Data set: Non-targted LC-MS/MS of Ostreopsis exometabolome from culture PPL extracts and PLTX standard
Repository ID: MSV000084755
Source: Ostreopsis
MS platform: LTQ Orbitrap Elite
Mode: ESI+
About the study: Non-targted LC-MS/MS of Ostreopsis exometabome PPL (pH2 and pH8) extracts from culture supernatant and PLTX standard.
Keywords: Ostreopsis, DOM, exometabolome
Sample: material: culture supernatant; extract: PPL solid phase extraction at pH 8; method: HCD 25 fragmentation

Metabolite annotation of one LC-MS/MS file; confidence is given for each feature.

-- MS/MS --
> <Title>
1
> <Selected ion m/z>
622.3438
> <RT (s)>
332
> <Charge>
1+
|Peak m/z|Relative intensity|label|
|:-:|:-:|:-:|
|87.0437|734|C4H7O2+|
|89.0593|201|C4H9O2+|
|103.0386|999|C4H7O3+|
|131.0701|515|C6H11O3+|
|133.0857|301||
|147.0649|215|C6H11O4+|
|161.0959|235|C11H13O+|
|175.0963|569|C8H15O4+|
|203.1063|226|C13H15O2+|
|205.1218|120|C13H17O2+|
|219.1221|196|C10H19O5+|
|235.1168|172|C10H19O6+|
|247.1324|409|C15H19O3+|
|265.1429|423|C15H21O4+|
|291.1585|395|C17H23O4+|
|335.1847|450|C19H27O5+|
|379.2102|138||
|545.2947|151|C27H45O11+ loss of C2H7NO2|
Likely formula C29H48O13 ([M+NH4]+, ion C29H52NO13+).

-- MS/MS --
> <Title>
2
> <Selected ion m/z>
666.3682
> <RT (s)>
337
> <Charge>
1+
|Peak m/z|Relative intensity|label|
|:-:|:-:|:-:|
|87.0438|671|C4H7O2+|
|89.0594|196|C4H9O2+|
|103.0387|999|C4H7O3+|
|131.0702|400|C6H11O3+|
|133.0858|291||
|147.0651|223|C6H11O4+|
|161.0959|242|C11H13O+|
|175.0964|398|C8H15O4+|
|203.1065|217|C13H15O2+|
|205.1223|132|C13H17O2+|
|219.1221|153|C10H19O5+|
|223.1323|113|C13H19O3+|
|235.1171|145|C10H19O6+|
|247.1326|366|C15H19O3+|
|249.1485|112|C15H21O3+|
|265.1430|390|C15H21O4+|
|291.1588|316|C17H23O4+|
|335.1849|359|C19H27O5+|
Likely formula C31H52O14 ([M+NH4]+, ion C31H56NO14+).

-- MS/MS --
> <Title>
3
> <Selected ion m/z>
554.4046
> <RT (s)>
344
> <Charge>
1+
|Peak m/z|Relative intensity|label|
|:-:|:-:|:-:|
|89.0595|10||
|133.0857|14||
|156.1019|18|C8H14NO2+|
|284.2219|25|C16H30NO3+|
|294.2065|10|C17H28NO3+|
|312.2166|90|C17H30NO4+|
|313.2195|17||
|444.3474|7||
|462.3571|18|C28H48NO4+ loss of C3H8O3|
|480.3680|47|C28H50NO5+ loss of C3H6O2|
|481.3703|13||
|500.3724|10|C31H50NO4+ loss of 3 H2O|
|518.3835|70|C31H52NO5+ loss of 2 H2O|
|519.3863|23||
|536.3943|186|C31H54NO6+ loss of H2O|
|537.3975|62||
|538.4001|11||
|554.4046|999|C31H56NO7+ (precursor)|
Likely formula C31H55NO7 ([M+H]+, ion C31H56NO7+).

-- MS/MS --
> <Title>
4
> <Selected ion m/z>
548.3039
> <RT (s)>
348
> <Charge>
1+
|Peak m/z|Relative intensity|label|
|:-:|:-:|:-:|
|87.0438|291|C4H7O2+|
|103.0388|999|C4H7O3+|
|131.0702|383|C6H11O3+|
|133.0859|149||
|147.0652|222|C6H11O4+|
|175.0964|345|C8H15O4+|
|217.1222|842|C14H17O2+|
|218.1255|124||
|235.1158|138||
|261.1483|784|C16H21O3+|
|279.1591|313|C16H23O4+|
|305.1745|627||
|323.1850|154|C18H27O5+|
|349.2008|500||
|381.2269|211|C21H33O6+|
|467.2637|384|C25H39O8+ loss of CH7NO3|
|513.2690|409|C26H41O10+ loss of H2O + NH3|
|514.2722|125||
Likely formula C26H42O11 ([M+NH4]+, ion C26H46NO11+).

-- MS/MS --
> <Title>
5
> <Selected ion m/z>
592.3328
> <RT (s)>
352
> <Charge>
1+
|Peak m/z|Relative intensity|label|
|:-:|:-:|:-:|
|87.0438|320|C4H7O2+|
|89.0595|118|C4H9O2+|
|103.0388|999|C4H7O3+|
|131.0702|300|C6H11O3+|
|133.0858|170||
|147.0652|216|C6H11O4+|
|175.0965|290|C8H15O4+|
|217.1222|720|C14H17O2+|
|235.1158|133||
|261.1483|702|C16H21O3+|
|262.1516|111||
|279.1597|296|C16H23O4+|
|305.1745|538|C18H25O4+|
|306.1780|113||
|323.1852|154|C18H27O5+|
|349.2006|497||
|511.2900|148|C27H43O9+ loss of CH7NO3|
|557.2956|213|C28H45O11+ loss of H2O + NH3|
Likely formula C28H46O12 ([M+NH4]+, ion C28H50NO12+).

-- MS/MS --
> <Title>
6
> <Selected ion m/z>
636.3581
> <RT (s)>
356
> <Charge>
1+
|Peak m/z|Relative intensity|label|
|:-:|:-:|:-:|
|87.0438|344|C4H7O2+|
|89.0594|120|C4H9O2+|
|103.0387|999|C4H7O3+|
|115.0751|98|C6H11O2+|
|131.0702|237|C6H11O3+|
|133.0858|187||
|147.0652|219|C6H11O4+|
|175.0964|248|C8H15O4+|
|217.1221|716|C14H17O2+|
|218.1254|109||
|235.1159|132||
|261.1483|654|C16H21O3+|
|262.1516|125||
|279.1596|284|C16H23O4+|
|305.1745|458|C18H25O4+|
|323.1859|111|C18H27O5+|
|349.2005|404|C20H29O5+|
|601.3215|129|C30H49O12+ loss of H2O + NH3|
Likely formula C30H50O13 ([M+NH4]+, ion C30H54NO13+).

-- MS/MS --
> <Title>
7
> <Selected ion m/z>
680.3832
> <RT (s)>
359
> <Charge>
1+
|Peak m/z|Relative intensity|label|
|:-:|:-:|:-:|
|87.0437|346|C4H7O2+|
|89.0594|142|C4H9O2+|
|103.0386|999|C4H7O3+|
|115.0751|108|C6H11O2+|
|131.0701|213|C6H11O3+|
|133.0857|194||
|147.0650|217|C6H11O4+|
|175.0962|210|C8H15O4+|
|191.0913|92|C8H15O5+|
|217.1219|738|C14H17O2+|
|218.1253|111||
|235.1155|119||
|261.1481|633|C16H21O3+|
|262.1514|122||
|279.1593|323|C16H23O4+|
|305.1742|416|C18H25O4+|
|323.1859|111|C18H27O5+|
|349.2003|390|C20H29O5+|
Likely formula C32H54O14 ([M+NH4]+, ion C32H58NO14+).

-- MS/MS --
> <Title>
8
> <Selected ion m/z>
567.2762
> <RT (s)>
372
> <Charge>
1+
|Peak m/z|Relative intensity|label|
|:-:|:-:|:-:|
|491.2613|73||
|509.2714|999||
|510.2749|75||
|549.2663|546|C27H42NaO10+ loss of H2O|
|550.2695|64||
|567.2768|871|C27H44NaO11+ (precursor)|
Likely formula C27H44O11 ([M+Na]+, ion C27H44NaO11+).
Structure candidates for C27H44O11 [M+Na]+, most likely first: 10% CC12CCC(C3(O)OC(C(=O)O)C(O)C(O)C3O)CC1CCC1C2C(O)CC2(C)C1CCC2(O)C(O)CO | 90% other

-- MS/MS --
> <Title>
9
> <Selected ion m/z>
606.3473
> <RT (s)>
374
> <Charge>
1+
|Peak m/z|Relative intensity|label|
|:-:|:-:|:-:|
|87.0438|192|C4H7O2+|
|103.0387|999|C4H7O3+|
|131.0701|175|C6H11O3+|
|133.0858|114||
|147.0439|156|C9H7O2+|
|147.0651|210|C6H11O4+|
|175.0963|153|C8H15O4+|
|231.1377|696|C15H19O2+|
|232.1411|120||
|235.1172|146|C10H19O6+|
|275.1639|877|C17H23O3+|
|276.1674|173||
|293.1745|207|C17H25O4+|
|319.1899|515|C19H27O4+|
|337.2004|118|C19H29O5+|
|363.2162|446||
|364.2194|113||
|571.3109|298|C29H47O11+ loss of H2O + NH3|
Likely formula C29H48O12 ([M+NH4]+, ion C29H52NO12+).

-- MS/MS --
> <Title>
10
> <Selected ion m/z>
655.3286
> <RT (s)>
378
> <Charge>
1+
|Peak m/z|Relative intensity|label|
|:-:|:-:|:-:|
|579.3137|30||
|597.3236|982||
|598.3270|158||
|637.3189|200|C31H50NaO12+ loss of H2O|
|638.3221|47||
|655.3288|999|C31H52NaO13+ (precursor)|
Likely formula C31H52O13 ([M+Na]+, ion C31H52NaO13+).

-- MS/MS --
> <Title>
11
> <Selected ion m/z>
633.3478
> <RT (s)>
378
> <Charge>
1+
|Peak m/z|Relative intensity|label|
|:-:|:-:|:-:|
|87.0437|224|C4H7O2+|
|89.0595|242|C4H9O2+|
|103.0386|746|C4H7O3+|
|117.0909|138|C6H13O2+|
|131.0700|122|C6H11O3+|
|133.0857|426||
|147.0439|300|C9H7O2+|
|147.0650|154|C6H11O4+|
|161.0956|90|C11H13O+|
|177.1117|100|C8H17O4+|
|205.1219|118|C13H17O2+|
|213.1261|99|C15H17O+|
|231.1375|999|C15H19O2+|
|275.1637|787|C17H23O3+|
|293.1743|119|C17H25O4+|
|319.1902|287|C19H27O4+|
|363.2161|220|C21H31O5+|
|487.2893|122|C25H43O9+|
Likely formula C31H52O13 ([M+H]+, ion C31H53O13+).

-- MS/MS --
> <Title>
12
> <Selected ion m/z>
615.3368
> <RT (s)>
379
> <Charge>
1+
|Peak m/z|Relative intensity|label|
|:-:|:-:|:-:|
|87.0437|108|C4H7O2+|
|89.0594|202|C4H9O2+|
|103.0386|809|C4H7O3+|
|103.0750|96|C5H11O2+|
|131.0701|73|C6H11O3+|
|133.0857|209||
|147.0439|500|C9H7O2+|
|147.0650|122|C6H11O4+|
|177.1120|56|C8H17O4+|
|213.1268|51|C15H17O+|
|231.1375|999|C15H19O2+|
|232.1408|138||
|275.1636|718|C17H23O3+|
|276.1669|118||
|319.1897|241|C19H27O4+|
|320.1935|51||
|363.2160|179|C21H31O5+|
|443.2630|70|C23H39O8+|
Composition C31H51O12+; not identified further. This ion alone may not settle the call.

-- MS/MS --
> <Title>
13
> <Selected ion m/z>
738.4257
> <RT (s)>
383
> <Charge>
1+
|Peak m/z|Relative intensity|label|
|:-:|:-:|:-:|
|87.0438|162|C4H7O2+|
|89.0594|149|C4H9O2+|
|103.0387|999|C4H7O3+|
|131.0701|120|C6H11O3+|
|133.0858|215||
|147.0439|173|C9H7O2+|
|147.0650|205|C6H11O4+|
|191.0913|100|C8H15O5+|
|207.1223|87|C9H19O5+|
|231.1376|739|C15H19O2+|
|232.1410|118||
|235.1171|127|C10H19O6+|
|275.1638|771|C17H23O3+|
|276.1671|132||
|293.1744|208|C17H25O4+|
|319.1899|395|C19H27O4+|
|337.2003|89|C19H29O5+|
|363.2159|336|C21H31O5+|
Likely formula C35H60O15 ([M+NH4]+, ion C35H64NO15+).

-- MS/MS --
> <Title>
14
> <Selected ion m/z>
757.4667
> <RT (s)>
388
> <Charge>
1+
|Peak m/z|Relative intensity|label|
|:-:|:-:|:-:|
|603.3990|33||
|625.3527|99||
|626.3569|27||
|643.4105|25||
|661.4225|51||
|679.4305|230||
|680.4341|84||
|697.4410|999||
|698.4439|377||
|721.4415|28||
|739.4525|353|C49H57F2N4+ loss of H2O|
|740.4575|142||
|755.4735|28||
Formula only (level 4): C49H58F2N4O, [M+H]+.

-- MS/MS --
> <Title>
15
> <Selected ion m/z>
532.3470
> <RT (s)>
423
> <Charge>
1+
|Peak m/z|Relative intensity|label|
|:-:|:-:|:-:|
|89.0594|228|C4H9O2+|
|111.1166|86|C8H15+|
|113.0594|75|C6H9O2+|
|121.0646|171|C8H9O+|
|133.0858|353||
|139.1116|286|C9H15O+|
|157.1221|196|C9H17O2+|
|165.0909|385|C10H13O2+|
|177.1121|127|C8H17O4+|
|183.1378|999|C11H19O2+|
|184.1411|128||
|209.1170|212|C12H17O3+|
|271.1535|99|C14H23O5+|
|321.2056|158||
|359.2060|515|C18H31O7+|
|360.2094|110||
|497.3106|555|C27H45O8+ loss of H2O + NH3|
|498.3136|197||
Likely formula C27H46O9 ([M+NH4]+, ion C27H50NO9+).

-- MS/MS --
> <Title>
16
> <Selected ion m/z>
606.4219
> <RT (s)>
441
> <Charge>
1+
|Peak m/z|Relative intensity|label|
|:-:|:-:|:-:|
|69.0696|82|C5H9+|
|87.0438|179|C4H7O2+|
|89.0594|754|C4H9O2+|
|109.1009|702|C8H13+|
|110.1042|80||
|121.0646|113|C8H9O+|
|125.1323|85|C9H17+|
|131.0702|140|C6H11O3+|
|133.0858|999||
|147.0803|178|C10H11O+|
|165.0908|192|C10H13O2+|
|175.0964|104|C8H15O4+|
|177.1119|367|C8H17O4+|
|191.1064|112|C12H15O2+|
|209.1169|122|C12H17O3+|
|245.1896|183|C17H25O+|
|289.2158|387|C19H29O2+|
|447.2578|81|C22H39O9+|
Likely formula C31H56O10 ([M+NH4]+, ion C31H60NO10+).

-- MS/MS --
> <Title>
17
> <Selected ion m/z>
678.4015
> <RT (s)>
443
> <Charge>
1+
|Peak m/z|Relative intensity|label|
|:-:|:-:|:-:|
|87.0436|999|C4H7O2+|
|89.0593|246|C4H9O2+|
|103.0385|865|C4H7O3+|
|131.0699|604|C6H11O3+|
|133.0856|318||
|139.1115|212|C9H15O+|
|147.0649|182|C6H11O4+|
|157.1220|192|C9H17O2+|
|165.0906|158|C10H13O2+|
|175.0961|701|C8H15O4+|
|183.1374|171|C11H19O2+|
|219.1220|225|C10H19O5+|
|235.1161|110|C10H19O6+|
|303.1942|119|C19H27O3+|
|321.2050|322|C19H29O4+|
|365.2313|133|C21H33O5+|
|643.3671|377|C33H55O12+ loss of H2O + NH3|
|644.3710|146||
Likely formula C33H56O13 ([M+NH4]+, ion C33H60NO13+).

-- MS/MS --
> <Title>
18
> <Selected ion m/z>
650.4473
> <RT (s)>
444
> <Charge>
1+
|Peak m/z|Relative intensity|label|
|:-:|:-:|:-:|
|87.0436|179|C4H7O2+|
|89.0593|688|C4H9O2+|
|121.0644|83|C8H9O+|
|131.0700|117|C6H11O3+|
|133.0856|999||
|147.0801|160|C10H11O+|
|165.0906|142|C10H13O2+|
|175.0963|92|C8H15O4+|
|175.1114|107|C12H15O+|
|177.1117|368|C8H17O4+|
|191.1059|80|C12H15O2+|
|209.1167|85|C12H17O3+|
|219.1375|111|C14H19O2+|
|245.1893|191|C17H25O+|
|271.2051|74|C19H27O+|
|289.2154|447|C19H29O2+|
|290.2187|83||
|333.2413|80|C21H33O3+|
Likely formula C33H60O11 ([M+NH4]+, ion C33H64NO11+).

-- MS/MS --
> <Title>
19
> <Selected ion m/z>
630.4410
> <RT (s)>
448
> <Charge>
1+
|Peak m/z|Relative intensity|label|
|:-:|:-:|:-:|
|59.0488|117|C3H7O+|
|103.0750|75|C5H11O2+|
|117.0907|100|C6H13O2+|
|131.0700|999|C6H11O3+|
|132.0733|57||
|175.1327|44|C9H19O3+|
|189.1118|56|C9H17O4+|
Likely formula C30H60O12 ([M+NH4]+, ion C30H64NO12+).
Structure candidates for C30H60O12 [M+NH4]+, most likely first: 11% CC(O)COC(C)COC(C)COC(C)COC(C)COC(C)COC(C)COC(C)COC(C)COC(C)C(=O)O (in silico) | 4% CC(O)COC(C)COC(C)COC(C)COC(C)COC(C)COC(C)COC(C)COC(C)COCCC(=O)O | 85% other

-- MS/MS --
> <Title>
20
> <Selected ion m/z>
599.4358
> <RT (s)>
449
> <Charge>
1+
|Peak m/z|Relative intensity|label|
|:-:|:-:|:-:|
|57.0332|31|C3H5O+|
|59.0489|709|C3H7O+|
|60.0522|31||
|89.0595|29||
|99.0801|58|C6H11O+|
|101.0957|32|C6H13O+|
|103.0386|27||
|115.0751|116|C6H11O2+|
|117.0908|999|C6H13O2+|
|118.0941|52||
|133.0858|43||
|135.1013|28||
|157.1220|28||
|175.1327|294|C9H19O3+|
|176.1358|21||
|233.1742|79|C12H25O4+|
|239.2001|38||
|582.4001|28||
[M+H]+ of C30H62O11. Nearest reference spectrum PPG (10), CC(O)COC(C)COC(C)COC(C)COC(C)COC(C)COC(C)COC(C)COC(C)COC(C)CO; the fit is partial, so an isomer is as likely.

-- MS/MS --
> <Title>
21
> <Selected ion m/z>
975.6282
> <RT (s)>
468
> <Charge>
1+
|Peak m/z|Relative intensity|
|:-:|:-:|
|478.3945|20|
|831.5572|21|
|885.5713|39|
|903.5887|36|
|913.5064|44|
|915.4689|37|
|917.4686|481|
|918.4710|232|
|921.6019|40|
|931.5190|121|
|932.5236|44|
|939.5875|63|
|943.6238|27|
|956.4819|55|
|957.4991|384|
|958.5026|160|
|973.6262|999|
Unknown.

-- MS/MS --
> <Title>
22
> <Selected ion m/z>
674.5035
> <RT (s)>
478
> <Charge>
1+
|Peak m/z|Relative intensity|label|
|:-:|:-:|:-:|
|57.0332|44|C3H5O+|
|59.0488|542|C3H7O+|
|60.0522|27||
|87.0438|31||
|89.0592|34||
|99.0803|54|C6H11O+|
|101.0958|50|C6H13O+|
|115.0751|140|C6H11O2+|
|117.0907|999|C6H13O2+|
|118.0940|46||
|133.0859|42||
|135.1014|45|C6H15O3+|
|157.1215|27||
|175.1326|441|C9H19O3+|
|176.1363|37||
|233.1743|172|C12H25O4+|
|291.2146|27||
Best structure, with high confidence: PPG (11), CC(O)COC(C)COC(C)COC(C)COC(C)COC(C)COC(C)COC(C)COC(C)COC(C)COC(C)CO (C33H68O12, [M+NH4]+).
Structure candidates for C33H68O12 [M+NH4]+, most likely first: 91% PPG (11), CC(O)COC(C)COC(C)COC(C)COC(C)COC(C)COC(C)COC(C)COC(C)COC(C)COC(C)CO | 9% other

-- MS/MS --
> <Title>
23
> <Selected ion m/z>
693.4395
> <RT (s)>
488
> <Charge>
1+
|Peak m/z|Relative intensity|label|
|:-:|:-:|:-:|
|87.0436|10|C4H7O2+|
|89.0593|14|C4H9O2+|
|109.1008|6|C8H13+|
|121.1005|7|C9H13+|
|123.0799|5|C8H11O+|
|133.0858|19||
|149.0957|6|C10H13O+|
|163.1113|5|C11H15O+|
|181.1215|6|C11H17O2+|
|186.2222|8||
|189.1268|5|C13H17O+|
|206.0647|5||
|233.1526|5|C15H21O2+|
|242.2841|15||
|289.2150|7|C19H29O2+|
|621.4172|44||
|622.4209|15||
|693.4387|999|C33H66NaO13+ (precursor)|
Likely formula C33H66O13 ([M+Na]+, ion C33H66NaO13+). This ion alone may not settle the call.

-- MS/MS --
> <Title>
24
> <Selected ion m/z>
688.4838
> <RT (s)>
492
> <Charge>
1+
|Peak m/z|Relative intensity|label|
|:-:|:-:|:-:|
|59.0488|149|C3H7O+|
|101.0592|38||
|103.0749|112|C5H11O2+|
|115.0749|41|C6H11O2+|
|117.0906|122|C6H13O2+|
|131.0699|999|C6H11O3+|
|132.0733|50||
|175.1325|56|C9H19O3+|
|189.1116|69|C9H17O4+|
Likely formula C33H66O13 ([M+NH4]+, ion C33H70NO13+).
Structure candidates for C33H66O13 [M+NH4]+, most likely first: 12% CC(O)COC(C)COC(C)COC(C)COC(C)COC(C)COC(C)COC(C)COC(C)COC(C)COC(C)C(=O)O (in silico) | 6% CC(O)COC(C)COC(C)COC(C)COC(C)COC(C)COC(C)COC(C)COC(C)COC(C)COCCC(=O)O | 82% other

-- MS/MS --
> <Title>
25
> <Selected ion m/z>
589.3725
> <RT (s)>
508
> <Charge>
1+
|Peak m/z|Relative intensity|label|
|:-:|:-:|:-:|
|161.0960|132|C11H13O+|
|165.0909|448|C10H13O2+|
|166.0942|35||
|193.0858|45|C11H13O3+|
|203.1064|238|C13H15O2+|
|211.0962|331|C11H15O4+|
|212.0998|34||
|217.1584|48|C15H21O+|
|221.1169|104|C13H17O3+|
|231.1740|79|C16H23O+|
|249.1846|288|C16H25O2+|
|250.1880|42||
|259.1689|240|C17H23O2+|
|260.1722|41||
|277.1794|999|C17H25O3+|
|278.1829|150||
|295.1899|291|C17H27O4+|
|296.1931|46||
Composition C34H53O8+; not identified further.

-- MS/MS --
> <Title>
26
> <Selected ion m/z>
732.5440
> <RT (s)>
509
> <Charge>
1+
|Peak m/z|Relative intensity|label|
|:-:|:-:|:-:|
|57.0333|41|C3H5O+|
|59.0489|569|C3H7O+|
|87.0434|23||
|99.0801|55|C6H11O+|
|101.0958|45|C6H13O+|
|115.0752|150|C6H11O2+|
|117.0909|999|C6H13O2+|
|118.0944|40||
|133.0859|21||
|135.1015|39||
|157.1214|38||
|175.1327|429|C9H19O3+|
|233.1744|185|C12H25O4+|
|259.1691|100|C17H23O2+|
|291.2145|24||
Best structure, with high confidence: PPG (12), CC(O)COC(C)COC(C)COC(C)COC(C)COC(C)COC(C)COC(C)COC(C)COC(C)COC(C)COC(C)CO (C36H74O13, [M+NH4]+).
Structure candidates for C36H74O13 [M+NH4]+, most likely first: 92% PPG (12), CC(O)COC(C)COC(C)COC(C)COC(C)COC(C)COC(C)COC(C)COC(C)COC(C)COC(C)COC(C)CO | 8% other

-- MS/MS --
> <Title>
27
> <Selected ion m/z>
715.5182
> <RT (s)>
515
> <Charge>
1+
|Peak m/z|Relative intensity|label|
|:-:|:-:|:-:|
|57.0332|42|C3H5O+|
|59.0488|735|C3H7O+|
|60.0522|28||
|99.0801|55|C6H11O+|
|101.0957|38||
|115.0751|140|C6H11O2+|
|117.0907|999|C6H13O2+|
|118.0940|55||
|135.1013|30||
|157.1221|23||
|175.1326|290|C9H19O3+|
|176.1361|25||
|233.1743|87|C12H25O4+|
Best structure, with high confidence: PPG (12), CC(O)COC(C)COC(C)COC(C)COC(C)COC(C)COC(C)COC(C)COC(C)COC(C)COC(C)COC(C)CO (C36H74O13, [M+H]+).
Structure candidates for C36H74O13 [M+H]+, most likely first: 94% PPG (12), CC(O)COC(C)COC(C)COC(C)COC(C)COC(C)COC(C)COC(C)COC(C)COC(C)COC(C)COC(C)CO | 6% other

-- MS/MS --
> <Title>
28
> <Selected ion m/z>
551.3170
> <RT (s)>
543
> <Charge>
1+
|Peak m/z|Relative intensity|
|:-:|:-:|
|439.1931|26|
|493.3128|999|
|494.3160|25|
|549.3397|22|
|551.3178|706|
Likely formula C28H48O9 ([M+Na]+, ion C28H48NaO9+).
Structure candidates for C28H48O9 [M+Na]+, most likely first: 26% CCCCCCCCc1ccc(OCCOCCOCCOCCOCCOCCOCC(=O)O)cc1 | 14% CC(C)(C)CC(C)(C)c1ccc(OCCOCCOCCOCCOCCOCCOCC(=O)O)cc1 (in silico) | 60% other

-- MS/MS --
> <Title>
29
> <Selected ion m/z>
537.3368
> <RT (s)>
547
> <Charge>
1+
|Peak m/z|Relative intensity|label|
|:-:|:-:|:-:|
|199.0938|13|C8H16NaO4+|
|215.0885|8|C8H16NaO5+|
|233.1533|21|C15H21O2+|
|262.1810|8||
|271.1510|10|C12H24NaO5+|
|287.1464|23|C12H24NaO6+|
|303.1408|8|C12H24NaO7+|
|331.1785|10||
|425.2145|86|C20H34NaO8+|
|465.2461|41|C23H38NaO8+ loss of C5H12|
|479.2574|7||
|481.2625|12||
|482.2569|8||
|492.3112|11||
|520.2360|8||
|520.3117|9||
|521.2992|8||
|537.3396|999|C28H50NaO8+ (precursor)|
Likely formula C28H50O8 ([M+Na]+, ion C28H50NaO8+).
Structure candidates for C28H50O8 [M+Na]+, most likely first: 48% CC(C)(C)CC(C)(C)c1ccc(OCCOCCOCCOCCOCCOCCOCCO)cc1 | 52% other
